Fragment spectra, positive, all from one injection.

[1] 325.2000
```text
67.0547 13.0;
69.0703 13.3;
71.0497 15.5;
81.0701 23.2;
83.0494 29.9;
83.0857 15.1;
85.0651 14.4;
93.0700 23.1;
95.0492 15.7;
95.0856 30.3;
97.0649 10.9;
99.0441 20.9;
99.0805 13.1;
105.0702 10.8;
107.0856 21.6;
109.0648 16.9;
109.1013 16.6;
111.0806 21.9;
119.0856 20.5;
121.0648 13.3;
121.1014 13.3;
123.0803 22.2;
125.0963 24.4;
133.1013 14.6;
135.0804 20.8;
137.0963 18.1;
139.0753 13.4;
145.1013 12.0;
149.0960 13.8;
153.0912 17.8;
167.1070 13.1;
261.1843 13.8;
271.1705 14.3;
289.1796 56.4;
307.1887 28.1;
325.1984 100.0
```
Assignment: Ion formula C18H29O5+; adduct and structure open. (p = 0.93). tR 2.8 min.
Annotated peaks: 325.1984 = precursor | 307.1887 = C18H27O4+ (loss of H2O) | 289.1796 = C18H25O3+ (loss of 2 H2O) | 271.1705 = C18H23O2+ (loss of 3 H2O) | 261.1843 = C17H25O2+ (loss of CH2O2 + H2O) | 167.1070 = C10H15O2+ (loss of C8H14O3) | 153.0912 = C9H13O2+ (loss of C9H16O3) | 149.0960 = C10H13O+ (loss of C8H16O4) | 145.1013 = C11H13+ (loss of C7H16O5) | 139.0753 = C8H11O2+ (loss of C10H18O3) | 137.0963 = C9H13O+ (loss of C9H16O4) | 135.0804 = C9H11O+ (loss of C9H18O4) | 133.1013 = C10H13+ (loss of C8H16O5) | 125.0963 = C8H13O+ | 123.0803 = C8H11O+ | 121.1014 = C9H13+ | 121.0648 = C8H9O+ | 119.0856 = C9H11+ | 111.0806 = C7H11O+ | 109.1013 = C8H13+ | 109.0648 = C7H9O+ | 107.0856 = C8H11+ | 105.0702 = C8H9+ | 99.0805 = C6H11O+ | 99.0441 = C5H7O2+ | 97.0649 = C6H9O+ | 95.0856 = C7H11+ | 95.0492 = C6H7O+ | 93.0700 = C7H9+ | 85.0651 = C5H9O+ | 83.0857 = C6H11+ | 83.0494 = C5H7O+ | 81.0701 = C6H9+ | 71.0497 = C4H7O+ | 69.0703 = C5H9+ | 67.0547 = C5H7+

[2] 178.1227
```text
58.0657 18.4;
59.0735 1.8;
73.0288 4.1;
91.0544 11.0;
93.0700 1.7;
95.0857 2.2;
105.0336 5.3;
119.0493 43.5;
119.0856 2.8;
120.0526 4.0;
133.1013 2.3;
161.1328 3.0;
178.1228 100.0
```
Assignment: Ion formula C11H16NO+; adduct and structure open. (p = 1.00). tR 2.8 min.
Annotated peaks: 178.1228 = precursor | 133.1013 = C10H13+ (loss of CH3NO) | 119.0856 = C9H11+ (loss of C2H5NO) | 119.0493 = C8H7O+ (loss of C3H9N) | 105.0336 = C7H5O+ (loss of C4H11N) | 95.0857 = C7H11+ (loss of C4H5NO) | 93.0700 = C7H9+ (loss of C4H7NO) | 91.0544 = C7H7+ (loss of C4H9NO) | 58.0657 = C3H8N+ (loss of C8H8O)
Ranked candidates for C11H16NO [M]+: 16% (2-formylphenyl)methyl-trimethylazanium, C[N+](C)(C)Cc1ccccc1C=O | 9% trimethyl(phenacyl)azanium, C[N+](C)(C)CC(=O)c1ccccc1 | 6% (3-formylphenyl)methyl-trimethylazanium, C[N+](C)(C)Cc1cccc(C=O)c1 | 69% not listed

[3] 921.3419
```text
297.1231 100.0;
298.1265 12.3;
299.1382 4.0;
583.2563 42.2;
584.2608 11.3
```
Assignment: Not annotated. tR 2.8 min.

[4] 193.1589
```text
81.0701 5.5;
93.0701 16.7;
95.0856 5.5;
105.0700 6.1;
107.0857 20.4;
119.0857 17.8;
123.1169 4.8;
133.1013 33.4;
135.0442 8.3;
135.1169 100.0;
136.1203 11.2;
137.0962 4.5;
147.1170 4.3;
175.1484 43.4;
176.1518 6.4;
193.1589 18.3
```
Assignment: C13H21O+; most likely C13H20O as [M+H]+. No structure assigned. (p = 0.80). tR 2.9 min.
Annotated peaks: 193.1589 = precursor | 175.1484 = C13H19+ (loss of H2O) | 147.1170 = C11H15+ (loss of C2H6O) | 137.0962 = C9H13O+ (loss of C4H8) | 135.1169 = C10H15+ (loss of C3H6O) | 133.1013 = C10H13+ (loss of C3H8O) | 123.1169 = C9H15+ (loss of C4H6O) | 119.0857 = C9H11+ (loss of C4H10O) | 107.0857 = C8H11+ (loss of C5H10O) | 105.0700 = C8H9+ (loss of C5H12O) | 95.0856 = C7H11+ (loss of C6H10O) | 93.0701 = C7H9+ (loss of C6H12O) | 81.0701 = C6H9+ (loss of C7H12O)
Ranked candidates for C13H20O [M+H]+: 10% Ionone, CC(=O)C=CC1C(C)=CCCC1(C)C | 5% 1-(3-methyl-6-prop-1-en-2-ylcyclohex-2-en-1-yl)propan-2-one, C=C(C)C1CCC(C)=CC1CC(C)=O | 4% pseudoionone, CC(=O)C=CC=C(C)CCC=C(C)C | 81% not listed

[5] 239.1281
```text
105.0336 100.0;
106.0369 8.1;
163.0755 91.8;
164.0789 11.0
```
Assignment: C13H19O4+; most likely C13H18O4 as [M+H]+. No structure assigned. Class: Benzene and substituted derivatives. (p = 0.96). tR 2.9 min.
Annotated peaks: 163.0755 = C10H11O2+ (loss of C3H8O2) | 105.0336 = C7H5O+ (loss of C6H14O3)

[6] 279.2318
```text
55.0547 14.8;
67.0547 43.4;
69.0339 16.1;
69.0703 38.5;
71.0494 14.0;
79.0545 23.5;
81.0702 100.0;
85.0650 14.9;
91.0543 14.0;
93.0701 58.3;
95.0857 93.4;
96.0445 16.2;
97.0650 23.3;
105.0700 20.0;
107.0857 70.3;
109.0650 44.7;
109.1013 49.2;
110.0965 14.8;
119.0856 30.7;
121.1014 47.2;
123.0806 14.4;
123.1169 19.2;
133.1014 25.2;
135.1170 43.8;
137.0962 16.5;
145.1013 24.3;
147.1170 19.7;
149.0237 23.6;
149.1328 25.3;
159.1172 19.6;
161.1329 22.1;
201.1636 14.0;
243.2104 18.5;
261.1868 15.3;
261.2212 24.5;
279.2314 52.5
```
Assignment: Ion formula C18H31O2+; adduct and structure open. (p = 1.00). tR 2.9 min.
Annotated peaks: 279.2314 = precursor | 261.2212 = C18H29O+ (loss of H2O) | 243.2104 = C18H27+ (loss of 2 H2O) | 201.1636 = C15H21+ (loss of C3H10O2) | 161.1329 = C12H17+ (loss of C6H14O2) | 149.1328 = C11H17+ (loss of C7H14O2) | 147.1170 = C11H15+ (loss of C7H16O2) | 145.1013 = C11H13+ (loss of C7H18O2) | 137.0962 = C9H13O+ (loss of C9H18O) | 135.1170 = C10H15+ (loss of C8H16O2) | 133.1014 = C10H13+ (loss of C8H18O2) | 123.1169 = C9H15+ (loss of C9H16O2) | 123.0806 = C8H11O+ (loss of C10H20O) | 121.1014 = C9H13+ (loss of C9H18O2) | 119.0856 = C9H11+ (loss of C9H20O2) | 109.1013 = C8H13+ (loss of C10H18O2) | 109.0650 = C7H9O+ (loss of C11H22O) | 107.0857 = C8H11+ (loss of C10H20O2) | 105.0700 = C8H9+ (loss of C10H22O2) | 97.0650 = C6H9O+ (loss of C12H22O) | 95.0857 = C7H11+ (loss of C11H20O2) | 93.0701 = C7H9+ (loss of C11H22O2) | 91.0543 = C7H7+ (loss of C11H24O2) | 85.0650 = C5H9O+ (loss of C13H22O) | 81.0702 = C6H9+ (loss of C12H22O2) | 79.0545 = C6H7+ | 71.0494 = C4H7O+ | 69.0703 = C5H9+ | 69.0339 = C4H5O+ | 67.0547 = C5H7+ | 55.0547 = C4H7+

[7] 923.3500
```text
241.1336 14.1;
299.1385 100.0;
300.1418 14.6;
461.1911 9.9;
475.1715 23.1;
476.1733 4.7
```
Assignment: No annotation. tR 3.0 min.

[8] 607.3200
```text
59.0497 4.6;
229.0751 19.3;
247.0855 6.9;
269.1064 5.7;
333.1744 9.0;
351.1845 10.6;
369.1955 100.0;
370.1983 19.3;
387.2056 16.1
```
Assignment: Unassigned. tR 3.0 min.

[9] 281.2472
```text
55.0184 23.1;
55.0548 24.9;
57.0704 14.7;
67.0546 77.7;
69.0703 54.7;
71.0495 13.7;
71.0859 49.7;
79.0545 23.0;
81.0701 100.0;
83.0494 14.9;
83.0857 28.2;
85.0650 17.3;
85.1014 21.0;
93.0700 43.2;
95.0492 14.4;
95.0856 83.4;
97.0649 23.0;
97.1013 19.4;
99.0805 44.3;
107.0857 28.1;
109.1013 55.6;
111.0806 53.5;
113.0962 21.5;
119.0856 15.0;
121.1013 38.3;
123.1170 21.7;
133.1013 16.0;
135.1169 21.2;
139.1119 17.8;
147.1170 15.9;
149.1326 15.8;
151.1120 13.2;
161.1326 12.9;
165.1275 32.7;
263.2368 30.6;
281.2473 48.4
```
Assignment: Ion formula C18H33O2+; adduct and structure open. (p = 1.00). tR 3.0 min.
Annotated peaks: 281.2473 = precursor | 263.2368 = C18H31O+ (loss of H2O) | 165.1275 = C11H17O+ (loss of C7H16O) | 151.1120 = C10H15O+ (loss of C8H18O) | 149.1326 = C11H17+ (loss of C7H16O2) | 147.1170 = C11H15+ (loss of C7H18O2) | 139.1119 = C9H15O+ (loss of C9H18O) | 135.1169 = C10H15+ (loss of C8H18O2) | 133.1013 = C10H13+ (loss of C8H20O2) | 123.1170 = C9H15+ (loss of C9H18O2) | 121.1013 = C9H13+ (loss of C9H20O2) | 119.0856 = C9H11+ (loss of C9H22O2) | 113.0962 = C7H13O+ (loss of C11H20O) | 111.0806 = C7H11O+ (loss of C11H22O) | 109.1013 = C8H13+ (loss of C10H20O2) | 107.0857 = C8H11+ (loss of C10H22O2) | 99.0805 = C6H11O+ (loss of C12H22O) | 97.1013 = C7H13+ (loss of C11H20O2) | 97.0649 = C6H9O+ (loss of C12H24O) | 95.0856 = C7H11+ (loss of C11H22O2) | 95.0492 = C6H7O+ (loss of C12H26O) | 93.0700 = C7H9+ (loss of C11H24O2) | 85.1014 = C6H13+ (loss of C12H20O2) | 85.0650 = C5H9O+ (loss of C13H24O) | 83.0857 = C6H11+ (loss of C12H22O2) | 83.0494 = C5H7O+ (loss of C13H26O) | 81.0701 = C6H9+ | 79.0545 = C6H7+ | 71.0859 = C5H11+ | 71.0495 = C4H7O+ | 69.0703 = C5H9+ | 67.0546 = C5H7+ | 57.0704 = C4H9+ | 55.0548 = C4H7+ | 55.0184 = C3H3O+

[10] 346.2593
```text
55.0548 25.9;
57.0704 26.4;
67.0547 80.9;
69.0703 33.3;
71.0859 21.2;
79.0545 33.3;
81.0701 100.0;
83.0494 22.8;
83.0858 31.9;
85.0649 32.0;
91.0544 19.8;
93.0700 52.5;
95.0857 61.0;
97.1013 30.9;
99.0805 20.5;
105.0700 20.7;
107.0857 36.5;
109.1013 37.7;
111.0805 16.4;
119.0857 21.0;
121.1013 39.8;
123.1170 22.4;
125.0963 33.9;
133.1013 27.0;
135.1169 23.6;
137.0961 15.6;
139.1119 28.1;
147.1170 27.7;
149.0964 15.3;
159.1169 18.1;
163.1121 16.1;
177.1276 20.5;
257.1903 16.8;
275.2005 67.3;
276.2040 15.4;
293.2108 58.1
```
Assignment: Ion formula C18H36NO5+; adduct and structure open. (p = 1.00). tR 3.0 min.
Annotated peaks: 293.2108 = C18H29O3+ (loss of 2 H2O + NH3) | 275.2005 = C18H27O2+ (loss of H9NO3) | 257.1903 = C18H25O+ (loss of H11NO4) | 177.1276 = C12H17O+ (loss of C6H19NO4) | 163.1121 = C11H15O+ (loss of C7H21NO4) | 159.1169 = C12H15+ (loss of C6H21NO5) | 149.0964 = C10H13O+ (loss of C8H23NO4) | 147.1170 = C11H15+ (loss of C7H21NO5) | 139.1119 = C9H15O+ | 137.0961 = C9H13O+ | 135.1169 = C10H15+ | 133.1013 = C10H13+ | 125.0963 = C8H13O+ | 123.1170 = C9H15+ | 121.1013 = C9H13+ | 119.0857 = C9H11+ | 111.0805 = C7H11O+ | 109.1013 = C8H13+ | 107.0857 = C8H11+ | 105.0700 = C8H9+ | 99.0805 = C6H11O+ | 97.1013 = C7H13+ | 95.0857 = C7H11+ | 93.0700 = C7H9+ | 91.0544 = C7H7+ | 85.0649 = C5H9O+ | 83.0858 = C6H11+ | 83.0494 = C5H7O+ | 81.0701 = C6H9+ | 79.0545 = C6H7+ | 71.0859 = C5H11+ | 69.0703 = C5H9+ | 67.0547 = C5H7+ | 57.0704 = C4H9+ | 55.0548 = C4H7+

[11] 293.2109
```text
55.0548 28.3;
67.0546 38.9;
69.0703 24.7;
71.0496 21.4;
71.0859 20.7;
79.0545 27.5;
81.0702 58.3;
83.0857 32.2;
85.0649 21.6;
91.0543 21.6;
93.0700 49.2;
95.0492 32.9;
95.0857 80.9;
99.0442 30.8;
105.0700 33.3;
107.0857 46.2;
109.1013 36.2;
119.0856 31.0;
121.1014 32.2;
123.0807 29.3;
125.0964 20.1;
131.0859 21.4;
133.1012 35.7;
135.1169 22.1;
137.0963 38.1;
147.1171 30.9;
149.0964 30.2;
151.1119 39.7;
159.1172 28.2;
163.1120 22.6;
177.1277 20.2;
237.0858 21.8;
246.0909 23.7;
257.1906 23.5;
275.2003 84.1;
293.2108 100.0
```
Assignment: Ion formula C18H29O3+; adduct and structure open. Class: Fatty Acyls. (p = 1.00). tR 3.1 min.
Annotated peaks: 293.2108 = precursor | 275.2003 = C18H27O2+ (loss of H2O) | 257.1906 = C18H25O+ (loss of 2 H2O) | 177.1277 = C12H17O+ (loss of C6H12O2) | 163.1120 = C11H15O+ (loss of C7H14O2) | 159.1172 = C12H15+ (loss of C6H14O3) | 151.1119 = C10H15O+ (loss of C8H14O2) | 149.0964 = C10H13O+ (loss of C8H16O2) | 147.1171 = C11H15+ (loss of C7H14O3) | 137.0963 = C9H13O+ (loss of C9H16O2) | 135.1169 = C10H15+ (loss of C8H14O3) | 133.1012 = C10H13+ (loss of C8H16O3) | 131.0859 = C10H11+ (loss of C8H18O3) | 125.0964 = C8H13O+ (loss of C10H16O2) | 123.0807 = C8H11O+ (loss of C10H18O2) | 121.1014 = C9H13+ (loss of C9H16O3) | 119.0856 = C9H11+ (loss of C9H18O3) | 109.1013 = C8H13+ (loss of C10H16O3) | 107.0857 = C8H11+ (loss of C10H18O3) | 105.0700 = C8H9+ (loss of C10H20O3) | 99.0442 = C5H7O2+ (loss of C13H22O) | 95.0857 = C7H11+ (loss of C11H18O3) | 95.0492 = C6H7O+ (loss of C12H22O2) | 93.0700 = C7H9+ | 91.0543 = C7H7+ | 85.0649 = C5H9O+ | 83.0857 = C6H11+ | 81.0702 = C6H9+ | 79.0545 = C6H7+ | 71.0859 = C5H11+ | 71.0496 = C4H7O+ | 69.0703 = C5H9+ | 67.0546 = C5H7+ | 55.0548 = C4H7+

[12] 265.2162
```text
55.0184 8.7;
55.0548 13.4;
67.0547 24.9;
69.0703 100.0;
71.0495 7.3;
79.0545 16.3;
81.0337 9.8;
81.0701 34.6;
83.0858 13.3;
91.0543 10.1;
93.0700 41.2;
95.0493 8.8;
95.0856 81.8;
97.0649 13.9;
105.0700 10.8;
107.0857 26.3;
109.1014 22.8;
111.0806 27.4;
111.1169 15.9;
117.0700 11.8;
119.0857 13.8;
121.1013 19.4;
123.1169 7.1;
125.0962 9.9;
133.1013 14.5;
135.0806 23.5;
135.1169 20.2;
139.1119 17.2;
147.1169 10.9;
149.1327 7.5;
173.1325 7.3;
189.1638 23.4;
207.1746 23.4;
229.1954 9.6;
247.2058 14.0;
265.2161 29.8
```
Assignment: Ion formula C17H29O2+; adduct and structure open. (p = 1.00). tR 3.1 min.
Annotated peaks: 265.2161 = precursor | 247.2058 = C17H27O+ (loss of H2O) | 229.1954 = C17H25+ (loss of 2 H2O) | 207.1746 = C14H23O+ (loss of C3H6O) | 189.1638 = C14H21+ (loss of C3H8O2) | 149.1327 = C11H17+ (loss of C6H12O2) | 147.1169 = C11H15+ (loss of C6H14O2) | 139.1119 = C9H15O+ (loss of C8H14O) | 135.1169 = C10H15+ (loss of C7H14O2) | 135.0806 = C9H11O+ (loss of C8H18O) | 133.1013 = C10H13+ (loss of C7H16O2) | 125.0962 = C8H13O+ (loss of C9H16O) | 123.1169 = C9H15+ (loss of C8H14O2) | 121.1013 = C9H13+ (loss of C8H16O2) | 119.0857 = C9H11+ (loss of C8H18O2) | 117.0700 = C9H9+ (loss of C8H20O2) | 111.1169 = C8H15+ (loss of C9H14O2) | 111.0806 = C7H11O+ (loss of C10H18O) | 109.1014 = C8H13+ (loss of C9H16O2) | 107.0857 = C8H11+ (loss of C9H18O2) | 105.0700 = C8H9+ (loss of C9H20O2) | 97.0649 = C6H9O+ (loss of C11H20O) | 95.0856 = C7H11+ (loss of C10H18O2) | 95.0493 = C6H7O+ (loss of C11H22O) | 93.0700 = C7H9+ (loss of C10H20O2) | 91.0543 = C7H7+ (loss of C10H22O2) | 83.0858 = C6H11+ (loss of C11H18O2) | 81.0701 = C6H9+ (loss of C11H20O2) | 81.0337 = C5H5O+ (loss of C12H24O) | 79.0545 = C6H7+ (loss of C11H22O2) | 71.0495 = C4H7O+ (loss of C13H22O) | 69.0703 = C5H9+ (loss of C12H20O2) | 67.0547 = C5H7+ (loss of C12H22O2) | 55.0548 = C4H7+ | 55.0184 = C3H3O+

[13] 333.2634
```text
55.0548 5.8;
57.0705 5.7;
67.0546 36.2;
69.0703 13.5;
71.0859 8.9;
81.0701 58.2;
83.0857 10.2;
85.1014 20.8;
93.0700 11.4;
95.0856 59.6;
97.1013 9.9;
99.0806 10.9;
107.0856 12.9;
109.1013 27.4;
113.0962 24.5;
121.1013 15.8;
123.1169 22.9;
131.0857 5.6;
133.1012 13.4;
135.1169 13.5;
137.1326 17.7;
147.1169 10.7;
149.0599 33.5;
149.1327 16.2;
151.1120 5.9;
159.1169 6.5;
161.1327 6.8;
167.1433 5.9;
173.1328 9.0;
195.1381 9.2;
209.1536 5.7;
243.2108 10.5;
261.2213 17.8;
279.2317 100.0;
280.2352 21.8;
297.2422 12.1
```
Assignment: Ion formula C18H37O5+; adduct and structure open. Class: Fatty Acyls. Possibly formed in the source. (p = 1.00). tR 3.1 min.
Annotated peaks: 297.2422 = C18H33O3+ (loss of 2 H2O) | 279.2317 = C18H31O2+ (loss of 3 H2O) | 261.2213 = C18H29O+ (loss of H8O4) | 243.2108 = C18H27+ (loss of H10O5) | 173.1328 = C13H17+ (loss of C5H20O5) | 167.1433 = C11H19O+ (loss of C7H18O4) | 161.1327 = C12H17+ (loss of C6H20O5) | 159.1169 = C12H15+ (loss of C6H22O5) | 151.1120 = C10H15O+ (loss of C8H22O4) | 149.1327 = C11H17+ (loss of C7H20O5) | 147.1169 = C11H15+ (loss of C7H22O5) | 137.1326 = C10H17+ (loss of C8H20O5) | 135.1169 = C10H15+ (loss of C8H22O5) | 133.1012 = C10H13+ | 131.0857 = C10H11+ | 123.1169 = C9H15+ | 121.1013 = C9H13+ | 113.0962 = C7H13O+ | 109.1013 = C8H13+ | 107.0856 = C8H11+ | 99.0806 = C6H11O+ | 97.1013 = C7H13+ | 95.0856 = C7H11+ | 93.0700 = C7H9+ | 85.1014 = C6H13+ | 83.0857 = C6H11+ | 81.0701 = C6H9+ | 71.0859 = C5H11+ | 69.0703 = C5H9+ | 67.0546 = C5H7+ | 57.0705 = C4H9+ | 55.0548 = C4H7+

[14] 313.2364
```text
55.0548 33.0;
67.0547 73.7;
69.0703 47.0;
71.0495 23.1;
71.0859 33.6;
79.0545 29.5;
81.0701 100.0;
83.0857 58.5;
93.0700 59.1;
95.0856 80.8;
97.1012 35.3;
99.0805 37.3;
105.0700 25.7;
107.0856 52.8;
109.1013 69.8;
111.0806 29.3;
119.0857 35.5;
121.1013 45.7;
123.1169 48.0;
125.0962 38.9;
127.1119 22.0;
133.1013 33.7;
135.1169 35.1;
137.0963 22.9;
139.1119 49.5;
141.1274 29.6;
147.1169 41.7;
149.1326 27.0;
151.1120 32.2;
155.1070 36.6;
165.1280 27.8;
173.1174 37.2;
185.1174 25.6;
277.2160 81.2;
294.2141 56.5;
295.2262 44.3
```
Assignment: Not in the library, but it fragments like FA 18:3;O offset by +18.0106 = +H2O. 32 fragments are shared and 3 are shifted. That gives C18H33O4+. Suggests water added: a hydrated form, or a less dehydrated ion of the same compound. Treat the relationship as a lead only. tR 3.1 min.
Annotated peaks: 295.2262 = C18H31O3+ (loss of H2O) | 277.2160 = C18H29O2+ (loss of 2 H2O) | 165.1280 = C11H17O+ (loss of C7H16O3) | 155.1070 = C9H15O2+ (loss of C9H18O2) | 151.1120 = C10H15O+ (loss of C8H18O3) | 149.1326 = C11H17+ (loss of C7H16O4) | 147.1169 = C11H15+ (loss of C7H18O4) | 141.1274 = C9H17O+ (loss of C9H16O3) | 139.1119 = C9H15O+ (loss of C9H18O3) | 137.0963 = C9H13O+ (loss of C9H20O3) | 135.1169 = C10H15+ (loss of C8H18O4) | 133.1013 = C10H13+ (loss of C8H20O4) | 127.1119 = C8H15O+ (loss of C10H18O3) | 125.0962 = C8H13O+ (loss of C10H20O3) | 123.1169 = C9H15+ (loss of C9H18O4) | 121.1013 = C9H13+ (loss of C9H20O4) | 119.0857 = C9H11+ (loss of C9H22O4) | 111.0806 = C7H11O+ | 109.1013 = C8H13+ | 107.0856 = C8H11+ | 105.0700 = C8H9+ | 99.0805 = C6H11O+ | 97.1012 = C7H13+ | 95.0856 = C7H11+ | 93.0700 = C7H9+ | 83.0857 = C6H11+ | 81.0701 = C6H9+ | 79.0545 = C6H7+ | 71.0859 = C5H11+ | 71.0495 = C4H7O+ | 69.0703 = C5H9+ | 67.0547 = C5H7+ | 55.0548 = C4H7+

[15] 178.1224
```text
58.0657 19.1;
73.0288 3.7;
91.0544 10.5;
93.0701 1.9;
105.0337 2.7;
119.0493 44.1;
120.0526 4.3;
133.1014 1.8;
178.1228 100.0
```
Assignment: Ion formula C11H16NO+; adduct and structure open. (p = 1.00). tR 3.2 min.
Annotated peaks: 178.1228 = precursor | 133.1014 = C10H13+ (loss of CH3NO) | 119.0493 = C8H7O+ (loss of C3H9N) | 105.0337 = C7H5O+ (loss of C4H11N) | 93.0701 = C7H9+ (loss of C4H7NO) | 91.0544 = C7H7+ (loss of C4H9NO) | 58.0657 = C3H8N+ (loss of C8H8O)
Ranked candidates for C11H16NO [M]+: 16% (2-formylphenyl)methyl-trimethylazanium, C[N+](C)(C)Cc1ccccc1C=O | 9% trimethyl(phenacyl)azanium, C[N+](C)(C)CC(=O)c1ccccc1 | 6% (3-formylphenyl)methyl-trimethylazanium, C[N+](C)(C)Cc1cccc(C=O)c1 | 69% not listed

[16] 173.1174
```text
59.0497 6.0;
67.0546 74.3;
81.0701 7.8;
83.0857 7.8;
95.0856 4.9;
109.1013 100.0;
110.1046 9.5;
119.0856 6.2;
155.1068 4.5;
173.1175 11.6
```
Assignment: Ion formula C9H17O3+; adduct and structure open. (p = 1.00). tR 3.2 min.
Annotated peaks: 173.1175 = precursor | 155.1068 = C9H15O2+ (loss of H2O) | 119.0856 = C9H11+ (loss of 3 H2O) | 109.1013 = C8H13+ (loss of CH2O2 + H2O) | 95.0856 = C7H11+ (loss of C2H6O3) | 83.0857 = C6H11+ (loss of C3H6O3) | 81.0701 = C6H9+ (loss of C3H8O3) | 67.0546 = C5H7+ (loss of C4H10O3) | 59.0497 = C3H7O+ (loss of C6H10O2)

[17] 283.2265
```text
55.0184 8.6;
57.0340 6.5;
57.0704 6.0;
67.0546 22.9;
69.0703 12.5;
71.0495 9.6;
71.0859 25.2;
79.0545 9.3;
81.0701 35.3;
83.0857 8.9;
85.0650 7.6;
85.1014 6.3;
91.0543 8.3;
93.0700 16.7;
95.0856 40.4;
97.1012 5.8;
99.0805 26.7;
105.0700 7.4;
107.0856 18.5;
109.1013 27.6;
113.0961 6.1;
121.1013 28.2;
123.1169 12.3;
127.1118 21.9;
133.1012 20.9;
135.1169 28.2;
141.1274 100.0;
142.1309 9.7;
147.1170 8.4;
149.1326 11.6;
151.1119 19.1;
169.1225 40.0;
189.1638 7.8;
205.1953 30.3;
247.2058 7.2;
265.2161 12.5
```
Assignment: C17H31O3+; most likely C17H30O3 as [M+H]+. No structure assigned. (p = 0.82). tR 3.2 min.
Annotated peaks: 265.2161 = C17H29O2+ (loss of H2O) | 247.2058 = C17H27O+ (loss of 2 H2O) | 205.1953 = C15H25+ (loss of C2H6O3) | 189.1638 = C14H21+ (loss of C3H10O3) | 169.1225 = C10H17O2+ (loss of C7H14O) | 151.1119 = C10H15O+ (loss of C7H16O2) | 149.1326 = C11H17+ (loss of C6H14O3) | 147.1170 = C11H15+ (loss of C6H16O3) | 141.1274 = C9H17O+ (loss of C8H14O2) | 135.1169 = C10H15+ (loss of C7H16O3) | 133.1012 = C10H13+ (loss of C7H18O3) | 127.1118 = C8H15O+ (loss of C9H16O2) | 123.1169 = C9H15+ (loss of C8H16O3) | 121.1013 = C9H13+ (loss of C8H18O3) | 113.0961 = C7H13O+ (loss of C10H18O2) | 109.1013 = C8H13+ (loss of C9H18O3) | 107.0856 = C8H11+ (loss of C9H20O3) | 105.0700 = C8H9+ (loss of C9H22O3) | 99.0805 = C6H11O+ (loss of C11H20O2) | 97.1012 = C7H13+ (loss of C10H18O3) | 95.0856 = C7H11+ (loss of C10H20O3) | 93.0700 = C7H9+ (loss of C10H22O3) | 91.0543 = C7H7+ (loss of C10H24O3) | 85.1014 = C6H13+ (loss of C11H18O3) | 85.0650 = C5H9O+ (loss of C12H22O2) | 83.0857 = C6H11+ | 81.0701 = C6H9+ | 79.0545 = C6H7+ | 71.0859 = C5H11+ | 71.0495 = C4H7O+ | 69.0703 = C5H9+ | 67.0546 = C5H7+ | 57.0704 = C4H9+ | 57.0340 = C3H5O+ | 55.0184 = C3H3O+
Ranked candidates for C17H30O3 [M+H]+: 10% CCCCCC(=O)CCCC(=O)CCCCCC(C)=O (in silico) | 6% heptadecane-6,9,12-trione, CCCCCC(=O)CCC(=O)CCC(=O)CCCCC | 4% heptadecane-2,8,11-trione, CCCCCCC(=O)CCC(=O)CCCCCC(C)=O | 80% not listed

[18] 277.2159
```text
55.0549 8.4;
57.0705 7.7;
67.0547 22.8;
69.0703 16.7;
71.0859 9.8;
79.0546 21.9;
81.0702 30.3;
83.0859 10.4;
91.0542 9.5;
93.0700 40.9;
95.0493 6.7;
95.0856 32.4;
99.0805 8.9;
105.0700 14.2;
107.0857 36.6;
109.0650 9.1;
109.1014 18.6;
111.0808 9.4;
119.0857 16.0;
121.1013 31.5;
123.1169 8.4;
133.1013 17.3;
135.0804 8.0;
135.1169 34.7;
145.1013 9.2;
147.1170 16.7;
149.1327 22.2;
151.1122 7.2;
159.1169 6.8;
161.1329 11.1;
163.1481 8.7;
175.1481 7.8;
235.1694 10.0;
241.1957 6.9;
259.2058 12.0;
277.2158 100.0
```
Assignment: Ion formula C18H29O2+; adduct and structure open. (p = 1.00). tR 3.2 min.
Annotated peaks: 277.2158 = precursor | 259.2058 = C18H27O+ (loss of H2O) | 241.1957 = C18H25+ (loss of 2 H2O) | 235.1694 = C15H23O2+ (loss of C3H6) | 175.1481 = C13H19+ (loss of C5H10O2) | 163.1481 = C12H19+ (loss of C6H10O2) | 161.1329 = C12H17+ (loss of C6H12O2) | 159.1169 = C12H15+ (loss of C6H14O2) | 151.1122 = C10H15O+ (loss of C8H14O) | 149.1327 = C11H17+ (loss of C7H12O2) | 147.1170 = C11H15+ (loss of C7H14O2) | 145.1013 = C11H13+ (loss of C7H16O2) | 135.1169 = C10H15+ (loss of C8H14O2) | 135.0804 = C9H11O+ (loss of C9H18O) | 133.1013 = C10H13+ (loss of C8H16O2) | 123.1169 = C9H15+ (loss of C9H14O2) | 121.1013 = C9H13+ (loss of C9H16O2) | 119.0857 = C9H11+ (loss of C9H18O2) | 111.0808 = C7H11O+ (loss of C11H18O) | 109.1014 = C8H13+ (loss of C10H16O2) | 109.0650 = C7H9O+ (loss of C11H20O) | 107.0857 = C8H11+ (loss of C10H18O2) | 105.0700 = C8H9+ (loss of C10H20O2) | 99.0805 = C6H11O+ (loss of C12H18O) | 95.0856 = C7H11+ (loss of C11H18O2) | 95.0493 = C6H7O+ (loss of C12H22O) | 93.0700 = C7H9+ (loss of C11H20O2) | 91.0542 = C7H7+ (loss of C11H22O2) | 83.0859 = C6H11+ (loss of C12H18O2) | 81.0702 = C6H9+ (loss of C12H20O2) | 79.0546 = C6H7+ (loss of C12H22O2) | 71.0859 = C5H11+ | 69.0703 = C5H9+ | 67.0547 = C5H7+ | 57.0705 = C4H9+ | 55.0549 = C4H7+

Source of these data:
Organism: Homo sapiens
Mass spectrometer: Q Exactive
Study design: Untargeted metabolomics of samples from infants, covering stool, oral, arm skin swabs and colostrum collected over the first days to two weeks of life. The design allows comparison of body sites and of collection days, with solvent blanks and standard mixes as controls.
Run details: extract: ethanol-water (9:1); material: feces; time: day 6; method: C18 reverse phase, positive ESI, Q Exactive
